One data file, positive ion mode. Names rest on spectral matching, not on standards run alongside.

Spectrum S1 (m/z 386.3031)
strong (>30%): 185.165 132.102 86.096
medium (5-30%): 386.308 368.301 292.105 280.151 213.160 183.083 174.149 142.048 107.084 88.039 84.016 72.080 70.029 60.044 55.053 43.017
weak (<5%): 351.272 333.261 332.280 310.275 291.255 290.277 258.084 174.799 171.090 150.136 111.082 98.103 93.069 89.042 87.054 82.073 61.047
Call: Likely formula C20H39N3O4 ([M+H]+, ion C20H40N3O4+). Eluted at 4.7 min.
Peaks: 43.017 C2H3O+; 55.053 C4H7+; 60.044 C2H6NO+; 70.029 C3H4NO+; 72.080 C4H10N+; 86.096 C5H12N+; 88.039 C3H6NO2+; 132.102 C6H14NO2+; 174.149 C9H20NO2+; 185.165 C10H21N2O+; 213.160 C11H21N2O2+

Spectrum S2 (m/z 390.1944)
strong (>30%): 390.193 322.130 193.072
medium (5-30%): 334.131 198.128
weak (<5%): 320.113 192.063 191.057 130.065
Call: C22H23N5O2, seen as [M+H]+. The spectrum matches Roquefortine C, C=CC(C)(C)C12CC3C(=O)NC(=Cc4c[nH]cn4)C(=O)N3C1Nc1ccccc12 (MSI level 2). Eluted at 4.8 min.
Peaks: 191.057 C8H7N4O2+; 193.072 C8H9N4O2+; 198.128 C14H16N+; 320.113 C17H14N5O2+ (loss of C5H10); 322.130 C17H16N5O2+ (loss of C5H8); 334.131 C18H16N5O2+ (loss of C4H8); 390.193 C22H24N5O2+ precursor

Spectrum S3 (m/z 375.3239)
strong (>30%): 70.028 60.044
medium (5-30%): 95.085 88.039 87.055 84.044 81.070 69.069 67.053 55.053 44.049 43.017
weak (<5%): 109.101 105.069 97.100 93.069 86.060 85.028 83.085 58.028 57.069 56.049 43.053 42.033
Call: Likely formula C20H42N2O4 ([M+H]+, ion C20H43N2O4+). Eluted at 4.8 min.
Peaks: 42.033 C2H4N+; 43.017 C2H3O+; 44.049 C2H6N+; 55.053 C4H7+; 57.069 C4H9+; 60.044 C2H6NO+; 67.053 C5H7+; 69.069 C5H9+; 70.028 C3H4NO+; 81.070 C6H9+; 83.085 C6H11+; 84.044 C4H6NO+; 87.055 C3H7N2O+; 88.039 C3H6NO2+; 93.069 C7H9+; 95.085 C7H11+

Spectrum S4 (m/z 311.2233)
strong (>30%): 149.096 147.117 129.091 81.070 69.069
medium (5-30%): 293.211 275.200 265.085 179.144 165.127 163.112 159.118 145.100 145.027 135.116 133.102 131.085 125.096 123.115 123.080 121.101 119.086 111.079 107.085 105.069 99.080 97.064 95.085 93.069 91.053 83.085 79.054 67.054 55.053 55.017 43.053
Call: Ion formula C18H31O4+; adduct and structure open. Eluted at 4.8 min.
Peaks: 43.053 C3H7+; 55.017 C3H3O+; 55.053 C4H7+; 67.054 C5H7+; 69.069 C5H9+; 79.054 C6H7+; 81.070 C6H9+; 83.085 C6H11+; 93.069 C7H9+; 95.085 C7H11+; 99.080 C6H11O+; 105.069 C8H9+; 107.085 C8H11+; 111.079 C7H11O+; 119.086 C9H11+; 121.101 C9H13+; 123.080 C8H11O+; 125.096 C8H13O+; 129.091 C7H13O2+; 131.085 C10H11+; 135.116 C10H15+; 145.100 C11H13+; 149.096 C10H13O+; 163.112 C11H15O+; 165.127 C11H17O+; 275.200 C18H27O2+ (loss of 2 H2O); 293.211 C18H29O3+ (loss of H2O)

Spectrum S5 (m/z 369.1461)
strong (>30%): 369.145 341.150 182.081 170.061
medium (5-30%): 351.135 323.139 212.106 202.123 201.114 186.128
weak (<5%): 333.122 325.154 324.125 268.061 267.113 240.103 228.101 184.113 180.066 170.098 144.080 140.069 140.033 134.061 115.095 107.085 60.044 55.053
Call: Likely formula C20H20N2O5 ([M+H]+, ion C20H21N2O5+). Eluted at 4.9 min.
Peaks: 140.033 C6H6NO3+; 180.066 C9H10NO3+; 182.081 C9H12NO3+; 186.128 C13H16N+; 201.114 C13H15NO+•; 212.106 C14H14NO+; 228.101 C14H14NO2+; 323.139 C19H19N2O3+ (loss of CH2O2); 325.154 C19H21N2O3+ (loss of CO2); 333.122 C20H17N2O3+ (loss of 2 H2O); 341.150 C19H21N2O4+ (loss of CO); 351.135 C20H19N2O4+ (loss of H2O); 369.145 C20H21N2O5+ precursor

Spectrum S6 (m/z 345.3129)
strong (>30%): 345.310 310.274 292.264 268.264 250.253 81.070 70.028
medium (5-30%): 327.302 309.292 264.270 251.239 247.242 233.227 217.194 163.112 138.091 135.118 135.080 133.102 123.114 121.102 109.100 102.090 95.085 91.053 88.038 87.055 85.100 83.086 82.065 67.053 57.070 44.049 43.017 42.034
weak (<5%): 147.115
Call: Tentative composition C19H41N2O3+. Eluted at 4.9 min.
Peaks: 42.034 C2H4N+; 43.017 C2H3O+; 44.049 C2H6N+; 57.070 C4H9+; 67.053 C5H7+; 70.028 C3H4NO+; 81.070 C6H9+; 82.065 C5H8N+; 83.086 C6H11+; 85.100 C6H13+; 87.055 C3H7N2O+; 88.038 C3H6NO2+; 91.053 C7H7+; 95.085 C7H11+; 102.090 C5H12NO+; 109.100 C8H13+; 121.102 C9H13+; 135.080 C9H11O+; 138.091 C8H12NO+; 163.112 C11H15O+; 217.194 C16H25+; 247.242 C18H31+ (loss of CH10N2O3); 250.253 C17H32N+ (loss of C2H9NO3); 268.264 C17H34NO+ (loss of C2H7NO2); 292.264 C19H34NO+ (loss of 2 H2O + NH3); 310.274 C19H36NO2+ (loss of H2O + NH3); 345.310 C19H41N2O3+ precursor

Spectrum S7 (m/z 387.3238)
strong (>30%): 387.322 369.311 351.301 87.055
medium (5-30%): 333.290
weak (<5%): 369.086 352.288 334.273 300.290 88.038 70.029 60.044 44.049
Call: Likely formula C21H42N2O4 ([M+H]+, ion C21H43N2O4+). Eluted at 4.9 min.
Peaks: 87.055 C3H7N2O+; 333.290 C21H37N2O+ (loss of 3 H2O); 351.301 C21H39N2O2+ (loss of 2 H2O); 369.311 C21H41N2O3+ (loss of H2O); 387.322 C21H43N2O4+ precursor

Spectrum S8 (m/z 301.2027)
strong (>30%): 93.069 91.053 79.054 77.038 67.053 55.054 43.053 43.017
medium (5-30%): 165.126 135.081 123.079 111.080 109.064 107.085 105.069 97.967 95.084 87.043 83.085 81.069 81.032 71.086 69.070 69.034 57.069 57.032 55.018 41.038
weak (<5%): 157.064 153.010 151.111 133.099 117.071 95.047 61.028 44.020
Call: Likely formula C16H28O5 ([M+H]+, ion C16H29O5+). Eluted at 4.9 min.
Peaks: 41.038 C3H5+; 43.017 C2H3O+; 43.053 C3H7+; 55.018 C3H3O+; 55.054 C4H7+; 57.032 C3H5O+; 57.069 C4H9+; 61.028 C2H5O2+; 67.053 C5H7+; 69.034 C4H5O+; 69.070 C5H9+; 71.086 C5H11+; 77.038 C6H5+; 79.054 C6H7+; 81.032 C5H5O+; 81.069 C6H9+; 83.085 C6H11+; 87.043 C4H7O2+; 91.053 C7H7+; 93.069 C7H9+; 105.069 C8H9+; 107.085 C8H11+; 109.064 C7H9O+; 111.080 C7H11O+; 135.081 C9H11O+; 165.126 C11H17O+

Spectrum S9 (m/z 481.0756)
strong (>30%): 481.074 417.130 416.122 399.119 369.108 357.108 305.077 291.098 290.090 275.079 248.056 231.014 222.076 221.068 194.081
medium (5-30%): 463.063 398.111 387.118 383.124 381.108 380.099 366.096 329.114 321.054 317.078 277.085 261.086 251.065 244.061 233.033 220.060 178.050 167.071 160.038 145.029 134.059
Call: Likely formula C20H20N2O8S2 ([M+H]+, ion C20H21N2O8S2+). Eluted at 4.9 min.
Structure candidates for C20H20N2O8S2 [M+H]+, most likely first: 0.06 Gliovirin, COc1ccc(C2SSC34CC56OC5C=CC(O)C6ON3C(=O)C2NC4=O)c(O)c1OC; 0.06 Dithioaspergillazine A, COc1ccc2cc(NC(=O)C34CC5(O)C(C=CC(O)C5ON3)SS4)c(=O)oc2c1OC; 0.88 something else
Peaks: 134.059 C8H8NO+; 145.029 C9H5O2+; 160.038 C9H6NO2+; 178.050 C9H8NO3+; 194.081 C10H12NO3+; 220.060 C11H10NO4+; 221.068 C11H11NO4+•; 222.076 C11H12NO4+; 244.061 C13H10NO4+; 261.086 C13H13N2O4+; 321.054 C14H13N2O5S+; 366.096 C20H16NO6+; 380.099 C20H16N2O6+•; 381.108 C20H17N2O6+ (loss of H4O2S2); 383.124 C20H19N2O6+ (loss of H2O2S2); 387.118 C19H19N2O7+ (loss of CH2OS2); 398.111 C20H18N2O7+•; 399.119 C20H19N2O7+ (loss of H2OS2); 416.122 C20H20N2O8+•; 417.130 C20H21N2O8+ (loss of S2); 463.063 C20H19N2O7S2+ (loss of H2O); 481.074 C20H21N2O8S2+ precursor

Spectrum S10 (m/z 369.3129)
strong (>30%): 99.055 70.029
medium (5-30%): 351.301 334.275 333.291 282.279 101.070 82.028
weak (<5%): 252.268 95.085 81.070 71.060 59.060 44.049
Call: Ion formula C21H41N2O3+; adduct and structure open. Eluted at 5.0 min.
Peaks: 70.029 C3H4NO+; 82.028 C4H4NO+; 99.055 C4H7N2O+; 101.070 C4H9N2O+; 282.279 C18H36NO+ (loss of C3H5NO2); 333.291 C21H37N2O+ (loss of 2 H2O); 334.275 C21H36NO2+ (loss of H2O + NH3); 351.301 C21H39N2O2+ (loss of H2O)

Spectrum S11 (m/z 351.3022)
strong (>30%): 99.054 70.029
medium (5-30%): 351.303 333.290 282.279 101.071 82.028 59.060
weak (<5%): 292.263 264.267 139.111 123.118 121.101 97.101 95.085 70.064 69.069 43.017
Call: Tentative composition C21H39N2O2+. Eluted at 5.0 min.
Peaks: 59.060 C2H7N2+; 70.029 C3H4NO+; 82.028 C4H4NO+; 99.054 C4H7N2O+; 101.071 C4H9N2O+; 282.279 C18H36NO+ (loss of C3H3NO); 333.290 C21H37N2O+ (loss of H2O); 351.303 C21H39N2O2+ precursor

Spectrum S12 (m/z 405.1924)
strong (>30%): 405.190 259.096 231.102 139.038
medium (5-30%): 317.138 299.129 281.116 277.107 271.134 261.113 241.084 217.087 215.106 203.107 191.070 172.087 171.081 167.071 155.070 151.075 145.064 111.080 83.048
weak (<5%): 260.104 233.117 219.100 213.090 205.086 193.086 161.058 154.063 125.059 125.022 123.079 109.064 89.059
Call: Likely formula C22H28O7 ([M+H]+, ion C22H29O7+). Eluted at 5.1 min.
Structure candidates for C22H28O7 [M+H]+, most likely first: 0.12 Asteltoxin C, COc1cc(=O)oc(C=CC=CC=CC2OC3OC(C)C(C)(O)C3(C)C2O)c1C; 0.88 something else
Peaks: 83.048 C5H7O+; 89.059 C4H9O2+; 109.064 C7H9O+; 111.080 C7H11O+; 123.079 C8H11O+; 125.022 C6H5O3+; 125.059 C7H9O2+; 139.038 C7H7O3+; 145.064 C10H9O+; 151.075 C9H11O2+; 155.070 C8H11O3+; 161.058 C10H9O2+; 167.071 C9H11O3+; 171.081 C12H11O+; 191.070 C11H11O3+; 193.086 C11H13O3+; 203.107 C13H15O2+; 205.086 C12H13O3+; 213.090 C14H13O2+; 215.106 C14H15O2+; 217.087 C13H13O3+; 219.100 C13H15O3+; 231.102 C14H15O3+; 233.117 C14H17O3+; 241.084 C15H13O3+; 259.096 C15H15O4+; 261.113 C15H17O4+; 277.107 C15H17O5+; 299.129 C18H19O4+; 317.138 C18H21O5+ (loss of C4H8O2); 405.190 C22H29O7+ precursor

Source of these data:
Listed for the study as a whole: Aspergillus parvulus, Aspergillus christenseniae, Talaromyces islandicus, Penicillium cf. griseofulvum
Acquired on: 6545 Q-TOF LC/MS
Study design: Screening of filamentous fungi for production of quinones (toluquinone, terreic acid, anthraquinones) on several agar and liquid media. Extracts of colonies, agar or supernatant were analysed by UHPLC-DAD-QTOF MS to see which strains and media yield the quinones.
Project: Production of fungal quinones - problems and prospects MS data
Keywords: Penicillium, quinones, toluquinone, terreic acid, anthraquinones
